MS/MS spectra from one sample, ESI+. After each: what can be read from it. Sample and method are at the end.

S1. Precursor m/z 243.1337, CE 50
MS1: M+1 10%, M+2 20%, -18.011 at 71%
169.1325  136 C9H17N2O+, 98.0964  999 C6H12N+, 98.0598  171 C5H8NO+, 86.0964  260 C5H12N+, 84.0808  500 C5H10N+, 84.0447  304 C4H6NO+, 70.0653  263 C4H8N+, 62.0528  123
Composition C11H19N2O4+; not identified further. Confidence 0.99. It comes off at 991 s.

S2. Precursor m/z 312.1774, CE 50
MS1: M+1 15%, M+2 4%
312.1782  111 precursor, 301.9001  51, 205.2543  53, 175.1185  290 C6H15N4O2+, 130.0973  77 C5H12N3O+, 116.0705  111 C5H10NO2+, 110.0712  999 C5H8N3+, 93.0450  84 C5H5N2+
89.8633  54, 83.0602  85 C4H7N2+, 70.0649  403 C4H8N+, 60.0556  120
C12H22N7O3+; most likely C12H21N7O3 as [M+H]+. No structure assigned. Confidence 0.95. It comes off at 990 s.
Structure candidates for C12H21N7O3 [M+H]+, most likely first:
  arginylhistidine, N=C(N)NCCCC(N)C(=O)NC(Cc1cnc[nH]1)C(=O)O (0.32)
  histidylarginine, NC(N)=NCCCC(NC(=O)C(N)Cc1cnc[nH]1)C(=O)O (0.05)
  something else (0.63)

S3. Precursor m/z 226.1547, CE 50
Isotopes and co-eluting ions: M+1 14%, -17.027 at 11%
209.1285  962 C11H17N2O2+, 125.0708  999 C6H9N2O+, 90.1064  228, 84.0810  410 C5H10N+, 70.0651  984 C4H8N+
Composition C11H20N3O2+; not identified further. Confidence 0.99. It comes off at 990 s.

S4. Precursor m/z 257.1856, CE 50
223.1431  84 C12H19N2O2+, 169.0330  73, 139.0869  74 C7H11N2O+, 98.0963  999 C6H12N+, 98.0601  201 C5H8NO+, 84.0807  250 C5H10N+, 70.0651  180 C4H8N+, 52.0223  88
Composition C13H25N2O3+; not identified further. Confidence 0.97. It comes off at 990 s.

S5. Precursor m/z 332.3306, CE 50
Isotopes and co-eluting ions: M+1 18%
332.3303  341 precursor, 240.2676  236 C16H34N+, 91.0541  999 C7H7+, 58.0650  399 C3H8N+
Benzyl-dimethyl-tetradecylammonium, CCCCCCCCCCCCCC[N+](C)(C)Cc1ccccc1 or a close isomer (C23H42N, [M]+). Confidence 0.97. It comes off at 991 s.
Structure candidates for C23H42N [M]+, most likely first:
  Benzyl-dimethyl-tetradecylammonium, CCCCCCCCCCCCCC[N+](C)(C)Cc1ccccc1 (0.97)
  something else (0.03)

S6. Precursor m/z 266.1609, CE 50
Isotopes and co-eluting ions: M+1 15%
249.1374  53, 129.1021  146 C6H13N2O+, 110.0711  999 C5H8N3+, 93.0445  58 C5H5N2+, 84.0808  251 C5H10N+, 83.0603  100 C4H7N2+
Composition C12H20N5O2+; not identified further. Confidence 0.95. It comes off at 990 s.

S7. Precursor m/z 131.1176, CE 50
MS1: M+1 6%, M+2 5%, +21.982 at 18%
131.1182  339 precursor, 114.0914  363 C6H12NO+, 103.0541  316, 86.0964  999 C5H12N+, 85.0840  922, 84.0804  152 C5H10N+, 72.0807  208 C4H10N+, 69.0698  535 C5H9+
58.0287  310 C2H4NO+, 46.0287  306 CH4NO+
C6H15N2O+; most likely C6H14N2O as [M+H]+. No structure assigned. Class: Carboxylic acids and derivatives. Confidence 0.96. It comes off at 991 s.
Structure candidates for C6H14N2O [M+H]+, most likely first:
  N-(5-aminopentyl)formamide, NCCCCCNC=O (0.45)
  something else (0.55)

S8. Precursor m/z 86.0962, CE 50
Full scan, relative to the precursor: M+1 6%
86.0963  999 precursor, 69.0698  172 C5H9+, 69.0334  14, 58.0650  12, 57.0572  32, 44.0494  471 C2H6N+, 43.0542  135 C3H7+, 42.0337  21 C2H4N+
41.0385  154 C3H5+
Composition C5H12N+; not identified further. Confidence 1.00. It comes off at 990 s.

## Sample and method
Organism or sample type: Escherichia coli
Mass spectrometer: Thermo Orbitrap Exploris 240
Strain: clinical isolate
Dose: 4x MIC
Material: culture supernatant
Time: 4 h
Study: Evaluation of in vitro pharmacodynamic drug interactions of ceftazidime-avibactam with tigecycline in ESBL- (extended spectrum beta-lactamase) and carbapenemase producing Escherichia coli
